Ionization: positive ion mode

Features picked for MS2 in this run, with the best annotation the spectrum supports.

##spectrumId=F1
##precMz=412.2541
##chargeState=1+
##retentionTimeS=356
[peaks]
'81.071' '7.95' C6H9+; '83.086' '10.86' C6H11+; '85.065' '2.02'; '99.081' '8.54' C6H11O+; '103.039' '59.03' C4H7O3+
'111.117' '1.87'; '113.096' '3.25'; '123.117' '29.25' C9H15+; '125.133' '4.03' C9H17+; '143.143' '1.90'
'153.127' '3.61'; '155.143' '91.36' C10H19O+; '173.154' '15.75' C10H21O2+; '183.138' '3.38'; '185.154' '100.00' C11H21O2+
'203.164' '10.33' C11H23O3+; '215.164' '19.62' C12H23O3+; '245.175' '2.56'
ID: C18H38NO9+; most likely C18H34O9 as [M+NH4]+. No structure assigned. Confidence 0.96.

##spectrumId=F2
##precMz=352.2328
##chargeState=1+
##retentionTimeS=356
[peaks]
'81.070' '10.74' C6H9+; '83.086' '14.43' C6H11+; '85.065' '2.51'; '87.081' '1.07'; '99.081' '11.54' C6H11O+
'103.039' '20.00' C4H7O3+; '113.096' '4.71' C7H13O+; '123.117' '27.93' C9H15+; '125.133' '4.95' C9H17+; '141.127' '1.85'
'143.143' '1.39'; '153.127' '2.02'; '155.143' '76.07' C10H19O+; '173.154' '10.67' C10H21O2+; '183.138' '2.17'
'185.154' '100.00' C11H21O2+; '203.164' '5.91' C11H23O3+; '215.164' '9.99' C12H23O3+
ID: C16H34NO7+; most likely C16H30O7 as [M+NH4]+. No structure assigned. Class: Carboxylic acids and derivatives. Confidence 0.99.

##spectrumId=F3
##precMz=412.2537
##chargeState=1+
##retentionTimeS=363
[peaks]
'81.071' '7.29' C6H9+; '83.086' '12.24' C6H11+; '85.065' '1.97'; '99.081' '8.53' C6H11O+; '103.039' '54.20' C4H7O3+
'111.117' '2.78'; '113.097' '3.27'; '123.117' '24.95' C9H15+; '125.133' '4.04' C9H17+; '143.143' '2.30'
'153.127' '2.84'; '155.143' '80.08' C10H19O+; '173.154' '15.26' C10H21O2+; '183.138' '3.30'; '185.154' '100.00' C11H21O2+
'203.164' '14.09' C11H23O3+; '215.164' '16.22' C12H23O3+; '233.175' '2.33'
ID: C18H38NO9+; most likely C18H34O9 as [M+NH4]+. No structure assigned. Confidence 0.96.

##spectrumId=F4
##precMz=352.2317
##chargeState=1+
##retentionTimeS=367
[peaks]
'81.071' '8.44' C6H9+; '83.086' '13.61' C6H11+; '85.066' '1.95'; '95.086' '1.33'; '99.081' '9.29' C6H11O+
'103.039' '15.26' C4H7O3+; '113.097' '3.86'; '123.117' '22.38' C9H15+; '125.133' '4.35' C9H17+; '141.127' '2.02'
'143.143' '2.15'; '153.128' '1.55'; '155.143' '60.55' C10H19O+; '173.154' '7.40' C10H21O2+; '183.138' '2.15'
'185.154' '100.00' C11H21O2+; '203.164' '5.71' C11H23O3+; '215.164' '7.31' C12H23O3+
ID: C16H34NO7+; most likely C16H30O7 as [M+NH4]+. No structure assigned. Class: Carboxylic acids and derivatives. Confidence 0.99.

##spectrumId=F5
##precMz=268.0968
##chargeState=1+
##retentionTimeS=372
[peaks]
'89.060' '1.37'; '133.086' '0.58'; '184.112' '4.26' C13H14N+ (loss of C3O3); '195.123' '1.15'; '212.107' '12.39' C14H14NO+ (loss of C2O2)
'240.102' '1.02' C15H14NO2+ (loss of CO); '268.097' '100.00' C16H14NO3+ precursor
ID: Ion formula C16H14NO3+; adduct and structure open. Class: Coumarins and derivatives. Confidence 0.99.

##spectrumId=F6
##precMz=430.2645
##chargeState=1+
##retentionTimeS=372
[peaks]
'83.086' '2.70'; '87.045' '30.83' C4H7O2+; '89.060' '15.64' C4H9O2+; '103.039' '15.70' C4H7O3+; '111.117' '100.00' C8H15+
'113.060' '4.18' C6H9O2+; '113.133' '8.80' C8H17+; '123.081' '1.99'; '131.071' '4.53' C6H11O3+; '133.086' '7.27' C6H13O3+
'143.143' '15.47' C9H19O+; '155.143' '3.21'; '160.170' '3.80'; '173.154' '9.27' C10H21O2+; '175.097' '1.90'
'177.128' '3.85'; '191.164' '9.64' C10H23O3+; '207.102' '4.50' C12H15O3+
ID: Ion formula C18H40NO10+; adduct and structure open. Another ion of the same compound would help confirm this. Confidence 0.92.

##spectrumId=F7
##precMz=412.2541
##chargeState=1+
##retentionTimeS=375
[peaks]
'81.071' '7.95' C6H9+; '83.086' '11.48' C6H11+; '85.065' '1.86'; '99.081' '8.27' C6H11O+; '103.039' '56.15' C4H7O3+
'113.096' '3.20'; '123.117' '24.10' C9H15+; '125.133' '4.18' C9H17+; '141.127' '1.81'; '143.143' '2.32'
'153.127' '2.80'; '155.143' '80.13' C10H19O+; '173.154' '14.14' C10H21O2+; '183.138' '3.61'; '185.154' '100.00' C11H21O2+
'203.164' '13.26' C11H23O3+; '215.164' '15.81' C12H23O3+; '233.175' '1.88'
ID: C18H38NO9+; most likely C18H34O9 as [M+NH4]+. No structure assigned. Confidence 0.96.

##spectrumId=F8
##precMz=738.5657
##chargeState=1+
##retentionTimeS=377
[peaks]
'81.071' '11.96' C6H9+; '87.045' '9.39' C4H7O2+; '95.086' '20.15' C7H11+; '109.102' '16.80' C8H13+; '111.117' '12.38' C8H15+
'123.117' '12.37' C9H15+; '151.148' '10.69' C11H19+; '165.164' '12.77' C12H21+; '173.133' '100.00' C13H17+; '177.164' '11.04' C13H21+
'179.180' '10.22' C13H23+; '205.195' '18.24' C15H25+; '255.211' '23.28' C19H27+; '259.242' '12.84' C19H31+; '261.258' '38.50' C19H33+
'327.232' '59.42' C22H31O2+; '333.279' '74.71' C22H37O2+; '549.487' '12.50'
ID: C46H76NO6+; most likely C46H72O6 as [M+NH4]+. No structure assigned. Confidence 0.92.
Possible structures for C46H72O6 [M+NH4]+ (probability): CC(C)c1ccc2c(c1)CCC1C(C)(C(=O)OCCOCCOCCOC(=O)C3(C)CCCC4(C)C5CCC(C(C)C)CC5CCC34)CCCC21C (in silico) 0.13; none of these 0.87

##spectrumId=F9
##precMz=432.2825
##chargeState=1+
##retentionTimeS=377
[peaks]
'87.045' '7.31' C4H7O2+; '89.060' '100.00' C4H9O2+; '103.039' '5.06' C4H7O3+; '107.071' '1.60'; '107.086' '1.73'
'119.086' '20.09' C9H11+; '123.081' '1.51'; '131.070' '2.27'; '133.086' '74.61' C6H13O3+; '135.081' '5.98' C9H11O+
'177.112' '24.76' C8H17O4+; '221.139' '3.23'; '239.149' '2.15'; '283.176' '1.61'; '327.202' '2.20'
'371.228' '3.98'; '415.254' '26.34' C18H39O10+ (loss of NH3); '432.279' '1.48' C18H42NO10+ precursor
ID: [M+NH4]+ of C18H38O10: Nonaethylene glycol, OCCOCCOCCOCCOCCOCCOCCOCCOCCO, or an isomer much like it. Class: Organooxygen compounds. Confidence 0.93.
Possible structures for C18H38O10 [M+NH4]+ (probability): Nonaethylene glycol, OCCOCCOCCOCCOCCOCCOCCOCCOCCO 0.44; none of these 0.56

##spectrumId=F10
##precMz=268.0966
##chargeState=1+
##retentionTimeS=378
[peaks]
'87.045' '0.97' C4H7O2+; '89.060' '1.58'; '133.086' '0.90'; '145.050' '0.77'; '184.112' '4.21' C13H14N+ (loss of C3O3)
'195.123' '1.99'; '212.107' '11.75' C14H14NO+ (loss of C2O2); '223.118' '0.61'; '227.104' '0.76'; '240.101' '1.06'
'268.097' '100.00' C16H14NO3+ precursor
ID: Ion formula C16H14NO3+; adduct and structure open. Class: Coumarins and derivatives. Confidence 0.99.

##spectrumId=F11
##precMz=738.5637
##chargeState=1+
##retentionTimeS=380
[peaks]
'81.071' '11.74' C6H9+; '95.086' '18.76' C7H11+; '109.102' '15.73' C8H13+; '111.117' '10.56' C8H15+; '123.117' '11.08' C9H15+
'137.133' '10.08' C10H17+; '151.148' '12.18' C11H19+; '165.164' '13.46' C12H21+; '173.133' '100.00' C13H17+; '177.164' '9.68' C13H21+
'179.179' '10.13' C13H23+; '205.195' '18.55' C15H25+; '255.211' '21.61' C19H27+; '259.242' '9.66' C19H31+; '261.258' '36.43' C19H33+
'327.232' '61.57' C22H31O2+; '333.279' '73.58' C22H37O2+; '549.488' '10.16' C35H65O4+
ID: C46H76NO6+; most likely C46H72O6 as [M+NH4]+. No structure assigned. Confidence 0.92.
Possible structures for C46H72O6 [M+NH4]+ (probability): CC(C)c1ccc2c(c1)CCC1C(C)(C(=O)OCCOCCOCCOC(=O)C3(C)CCCC4(C)C5CCC(C(C)C)CC5CCC34)CCCC21C (in silico) 0.13; none of these 0.87

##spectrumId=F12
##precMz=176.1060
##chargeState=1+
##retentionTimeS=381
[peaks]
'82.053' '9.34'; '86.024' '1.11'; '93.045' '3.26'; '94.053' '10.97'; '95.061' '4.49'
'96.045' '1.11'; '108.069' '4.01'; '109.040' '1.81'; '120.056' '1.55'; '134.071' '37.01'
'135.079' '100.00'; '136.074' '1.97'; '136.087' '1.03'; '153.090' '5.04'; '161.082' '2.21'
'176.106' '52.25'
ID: Not annotated.

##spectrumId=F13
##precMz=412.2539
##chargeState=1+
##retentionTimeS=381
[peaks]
'81.071' '7.47' C6H9+; '83.086' '11.33' C6H11+; '85.066' '2.02'; '99.081' '8.67' C6H11O+; '103.039' '53.47' C4H7O3+
'113.096' '3.51'; '123.117' '25.00' C9H15+; '125.133' '4.24' C9H17+; '143.143' '2.49'; '153.128' '2.32'
'155.143' '75.73' C10H19O+; '173.154' '13.01' C10H21O2+; '183.138' '3.14'; '185.154' '100.00' C11H21O2+; '203.164' '13.85' C11H23O3+
'207.101' '2.28'; '215.164' '14.94' C12H23O3+; '233.175' '1.73'
ID: C18H38NO9+; most likely C18H34O9 as [M+NH4]+. No structure assigned. Confidence 0.96.

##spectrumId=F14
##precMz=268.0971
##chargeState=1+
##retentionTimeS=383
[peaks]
'87.044' '1.35' C4H7O2+; '89.060' '1.56'; '133.086' '0.98'; '145.050' '0.96'; '150.067' '1.24'
'184.112' '3.84' C13H14N+ (loss of C3O3); '186.077' '0.53'; '195.123' '2.10'; '212.107' '10.71' C14H14NO+ (loss of C2O2); '223.118' '0.71'
'227.104' '1.66'; '240.102' '1.26' C15H14NO2+ (loss of CO); '268.097' '100.00' C16H14NO3+ precursor
ID: Ion formula C16H14NO3+; adduct and structure open. Class: Coumarins and derivatives. Confidence 0.99.

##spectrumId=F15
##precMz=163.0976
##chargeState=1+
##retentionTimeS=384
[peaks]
'81.045' '25.17' C4H5N2+ (loss of C4H6N2); '82.053' '21.00'; '83.061' '1.88'; '95.061' '10.91' C5H7N2+ (loss of C3H4N2); '97.077' '12.60' C5H9N2+ (loss of C3H2N2)
'98.072' '1.54'; '105.045' '1.73'; '107.061' '1.66'; '109.077' '1.13'; '110.072' '2.56'
'120.056' '3.39' C6H6N3+ (loss of C2H5N); '121.076' '5.18' C7H9N2+ (loss of CH2N2); '122.072' '81.35' C6H8N3+ (loss of C2H3N); '123.079' '27.25' C6H9N3+•; '136.087' '36.67' C7H10N3+ (loss of HCN)
'140.082' '8.69'; '146.071' '4.09' C8H8N3+ (loss of NH3); '163.098' '100.00' C8H11N4+ precursor
ID: Ion formula C8H11N4+; adduct and structure open. Confidence 1.00.

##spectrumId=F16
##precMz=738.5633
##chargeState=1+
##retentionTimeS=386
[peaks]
'81.071' '12.54' C6H9+; '95.086' '20.70' C7H11+; '109.102' '18.36' C8H13+; '111.117' '11.37' C8H15+; '123.117' '11.66' C9H15+
'137.133' '9.72' C10H17+; '151.148' '12.23' C11H19+; '165.164' '13.44' C12H21+; '173.133' '100.00' C13H17+; '177.164' '9.30' C13H21+
'179.180' '9.72' C13H23+; '205.195' '17.19' C15H25+; '255.211' '22.42' C19H27+; '259.242' '10.16' C19H31+; '261.258' '39.50' C19H33+
'327.232' '61.72' C22H31O2+; '333.279' '79.25' C22H37O2+; '549.488' '19.85' C35H65O4+
ID: C46H76NO6+; most likely C46H72O6 as [M+NH4]+. No structure assigned. Confidence 0.92.
Possible structures for C46H72O6 [M+NH4]+ (probability): CC(C)c1ccc2c(c1)CCC1C(C)(C(=O)OCCOCCOCCOC(=O)C3(C)CCCC4(C)C5CCC(C(C)C)CC5CCC34)CCCC21C (in silico) 0.13; none of these 0.87

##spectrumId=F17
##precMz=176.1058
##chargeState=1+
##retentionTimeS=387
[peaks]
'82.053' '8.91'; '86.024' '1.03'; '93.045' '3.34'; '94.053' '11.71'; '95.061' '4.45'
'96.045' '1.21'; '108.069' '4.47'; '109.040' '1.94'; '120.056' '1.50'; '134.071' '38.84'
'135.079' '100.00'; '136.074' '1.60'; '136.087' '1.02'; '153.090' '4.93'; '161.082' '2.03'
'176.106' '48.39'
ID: No annotation.

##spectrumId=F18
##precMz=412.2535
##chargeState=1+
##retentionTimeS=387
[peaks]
'81.071' '8.78' C6H9+; '83.086' '11.27' C6H11+; '85.065' '2.09'; '99.081' '8.74' C6H11O+; '103.039' '51.86' C4H7O3+
'113.097' '3.59'; '123.117' '21.77' C9H15+; '125.133' '3.96'; '143.143' '2.61'; '153.128' '3.13'
'155.143' '76.03' C10H19O+; '173.154' '13.65' C10H21O2+; '183.138' '3.27'; '185.154' '100.00' C11H21O2+; '203.164' '14.94' C11H23O3+
'207.102' '1.52'; '215.164' '16.38' C12H23O3+; '233.175' '2.29'
ID: C18H38NO9+; most likely C18H34O9 as [M+NH4]+. No structure assigned. Confidence 0.96.

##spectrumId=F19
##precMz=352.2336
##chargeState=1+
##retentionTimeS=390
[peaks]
'81.071' '10.53' C6H9+; '83.086' '14.95' C6H11+; '85.066' '2.44'; '95.086' '3.02'; '97.065' '2.82'
'99.081' '9.63' C6H11O+; '103.039' '16.89' C4H7O3+; '113.097' '3.94'; '123.117' '21.79' C9H15+; '125.133' '4.80' C9H17+
'143.143' '2.33'; '153.128' '2.26'; '155.143' '63.67' C10H19O+; '173.154' '7.26' C10H21O2+; '185.154' '100.00' C11H21O2+
'203.164' '7.34' C11H23O3+; '215.165' '7.84' C12H23O3+; '335.293' '2.86'
ID: C16H34NO7+; most likely C16H30O7 as [M+NH4]+. No structure assigned. Confidence 0.99.

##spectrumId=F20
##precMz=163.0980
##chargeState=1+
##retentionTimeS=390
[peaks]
'81.045' '25.71' C4H5N2+ (loss of C4H6N2); '82.053' '20.83'; '83.061' '1.86'; '95.061' '10.57' C5H7N2+ (loss of C3H4N2); '97.077' '11.26' C5H9N2+ (loss of C3H2N2)
'98.072' '1.51'; '105.045' '1.56'; '107.061' '1.42'; '109.076' '1.21'; '110.072' '2.66'
'120.056' '3.41' C6H6N3+ (loss of C2H5N); '121.076' '5.47' C7H9N2+ (loss of CH2N2); '122.072' '77.00' C6H8N3+ (loss of C2H3N); '123.079' '25.95' C6H9N3+•; '136.087' '38.01' C7H10N3+ (loss of HCN)
'140.082' '8.44'; '146.071' '3.86' C8H8N3+ (loss of NH3); '163.098' '100.00' C8H11N4+ precursor
ID: Ion formula C8H11N4+; adduct and structure open. Confidence 1.00.

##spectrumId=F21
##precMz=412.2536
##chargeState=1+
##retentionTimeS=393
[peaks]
'81.071' '7.57' C6H9+; '83.086' '9.62' C6H11+; '85.065' '1.89'; '99.081' '7.78' C6H11O+; '103.039' '55.37' C4H7O3+
'113.096' '3.49'; '123.117' '22.07' C9H15+; '125.133' '4.79' C9H17+; '143.143' '2.47'; '153.128' '3.22'
'155.143' '83.45' C10H19O+; '173.154' '13.85' C10H21O2+; '183.139' '3.05'; '185.154' '100.00' C11H21O2+; '203.164' '15.20' C11H23O3+
'207.102' '1.75'; '215.164' '17.15' C12H23O3+; '233.175' '2.32'
ID: C18H38NO9+; most likely C18H34O9 as [M+NH4]+. No structure assigned. Confidence 0.96.

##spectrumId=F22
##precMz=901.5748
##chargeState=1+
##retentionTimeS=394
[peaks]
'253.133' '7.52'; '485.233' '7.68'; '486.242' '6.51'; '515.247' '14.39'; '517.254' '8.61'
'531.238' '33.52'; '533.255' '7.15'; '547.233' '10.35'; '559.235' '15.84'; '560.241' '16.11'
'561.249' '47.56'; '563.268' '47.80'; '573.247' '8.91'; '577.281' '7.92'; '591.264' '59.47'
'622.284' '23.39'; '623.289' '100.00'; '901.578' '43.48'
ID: Unassigned.

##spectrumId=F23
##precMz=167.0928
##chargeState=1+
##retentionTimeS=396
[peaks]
'82.066' '1.27'; '83.061' '1.76'; '84.081' '1.23'; '85.077' '1.86'; '98.072' '1.20'
'109.076' '6.15' C6H9N2+ (loss of CH2N2O); '110.084' '1.24'; '111.092' '2.21'; '112.087' '1.88'; '124.087' '3.80'
'125.082' '100.00' C5H9N4+ (loss of C2H2O); '126.103' '3.47'; '138.103' '1.41'; '150.103' '8.59'; '167.093' '14.49' C7H11N4O+ precursor
ID: C7H11N4O+; most likely C7H10N4O as [M+H]+. No structure assigned. Class: Organonitrogen compounds. Confidence 0.94.
Possible structures for C7H10N4O [M+H]+ (probability): CC(=O)Nc1nc(C)nc(C)n1 (in silico) 0.06; CC(=O)Nc1nnc(C)c(C)n1 (in silico) 0.05; N-[6-(methylamino)pyrimidin-4-yl]acetamide, CNc1cc(NC(C)=O)ncn1 0.04; none of these 0.85

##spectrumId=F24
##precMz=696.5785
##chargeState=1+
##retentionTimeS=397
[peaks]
'81.071' '26.03' C6H9+; '83.086' '17.77' C6H11+; '85.065' '15.20' C5H9O+; '89.060' '25.27'; '95.086' '28.88' C7H11+
'97.102' '12.79' C7H13+; '109.102' '18.79' C8H13+; '110.072' '13.07'; '113.060' '17.59' C6H9O2+; '121.101' '21.77' C9H13+
'133.086' '15.64'; '135.117' '15.69' C10H15+; '187.097' '13.99' C9H15O4+; '311.294' '61.96'; '313.274' '18.38' C19H37O3+
'423.310' '46.92'; '425.326' '100.00' C25H45O5+; '549.488' '65.48' C35H65O4+
ID: Lipid: DGTS 31:1 (C41H77NO7, [M+H]+). Sum composition; the individual chains are not resolved.

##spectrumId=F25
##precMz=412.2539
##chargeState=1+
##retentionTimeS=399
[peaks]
'81.071' '7.04' C6H9+; '83.086' '11.94' C6H11+; '85.065' '1.48'; '99.081' '8.17' C6H11O+; '103.039' '49.34' C4H7O3+
'111.117' '2.58'; '113.097' '2.74'; '123.117' '24.19' C9H15+; '125.133' '4.46' C9H17+; '141.128' '2.00'
'153.128' '2.52'; '155.143' '77.83' C10H19O+; '173.154' '14.65' C10H21O2+; '183.138' '2.56'; '185.154' '100.00' C11H21O2+
'203.164' '13.37' C11H23O3+; '207.101' '2.29'; '215.165' '14.88' C12H23O3+
ID: C18H38NO9+; most likely C18H34O9 as [M+NH4]+. No structure assigned. Confidence 0.96.

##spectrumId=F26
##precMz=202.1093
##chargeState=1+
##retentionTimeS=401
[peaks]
'79.030' '4.72' C4H3N2+; '93.045' '7.00' C5H5N2+; '95.061' '2.35'; '119.061' '2.16'; '120.056' '22.34' C6H6N3+ (loss of C4H6N2)
'121.064' '5.43'; '122.072' '1.87'; '134.072' '8.58' C7H8N3+ (loss of C3H4N2); '136.087' '3.34'; '138.067' '1.68'
'159.067' '1.46'; '160.087' '2.60'; '161.082' '100.00' C8H9N4+ (loss of C2H3N); '162.090' '7.83'; '175.098' '6.58' C9H11N4+ (loss of HCN)
'179.093' '14.23'; '185.083' '1.80'; '202.109' '48.46' C10H12N5+ precursor
ID: Ion formula C10H12N5+; adduct and structure open. Confidence 0.99.

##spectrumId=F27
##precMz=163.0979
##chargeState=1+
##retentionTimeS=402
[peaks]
'81.045' '23.40' C4H5N2+ (loss of C4H6N2); '82.053' '18.76'; '83.061' '1.73'; '95.061' '10.49' C5H7N2+ (loss of C3H4N2); '97.077' '12.00' C5H9N2+ (loss of C3H2N2)
'98.072' '1.35'; '105.045' '1.21'; '107.061' '1.88'; '109.077' '1.44'; '110.072' '2.84'
'120.056' '2.95'; '121.076' '4.78' C7H9N2+ (loss of CH2N2); '122.072' '76.07' C6H8N3+ (loss of C2H3N); '123.079' '24.13' C6H9N3+•; '136.087' '34.59' C7H10N3+ (loss of HCN)
'140.082' '7.04'; '146.071' '4.19' C8H8N3+ (loss of NH3); '163.098' '100.00' C8H11N4+ precursor
ID: Ion formula C8H11N4+; adduct and structure open. Confidence 1.00.

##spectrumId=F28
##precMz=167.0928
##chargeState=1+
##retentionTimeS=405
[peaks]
'82.066' '1.15'; '83.061' '1.61'; '84.081' '1.17'; '85.077' '1.77'; '97.077' '1.16'
'98.072' '1.15'; '109.076' '6.04' C6H9N2+ (loss of CH2N2O); '110.084' '1.29'; '111.092' '1.86'; '112.087' '1.80'
'124.087' '3.02'; '125.082' '100.00' C5H9N4+ (loss of C2H2O); '126.103' '3.14'; '138.103' '1.39'; '150.103' '8.64'
'167.093' '14.89' C7H11N4O+ precursor
ID: C7H11N4O+; most likely C7H10N4O as [M+H]+. No structure assigned. Class: Organonitrogen compounds. Confidence 0.94.
Possible structures for C7H10N4O [M+H]+ (probability): CC(=O)Nc1nc(C)nc(C)n1 (in silico) 0.06; CC(=O)Nc1nnc(C)c(C)n1 (in silico) 0.05; N-[6-(methylamino)pyrimidin-4-yl]acetamide, CNc1cc(NC(C)=O)ncn1 0.04; none of these 0.85

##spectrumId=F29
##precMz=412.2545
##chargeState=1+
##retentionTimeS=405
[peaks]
'81.071' '7.37' C6H9+; '83.086' '12.18' C6H11+; '99.081' '7.07' C6H11O+; '103.039' '54.59' C4H7O3+; '111.117' '2.01'
'113.096' '3.33'; '123.117' '25.15' C9H15+; '125.133' '4.37' C9H17+; '141.127' '1.65'; '143.143' '2.53'
'153.127' '2.02'; '155.143' '80.57' C10H19O+; '173.154' '11.76' C10H21O2+; '183.138' '4.01' C11H19O2+; '185.154' '100.00' C11H21O2+
'203.164' '16.99' C11H23O3+; '215.164' '17.47' C12H23O3+; '233.174' '2.13'
ID: C18H38NO9+; most likely C18H34O9 as [M+NH4]+. No structure assigned. Confidence 0.96.
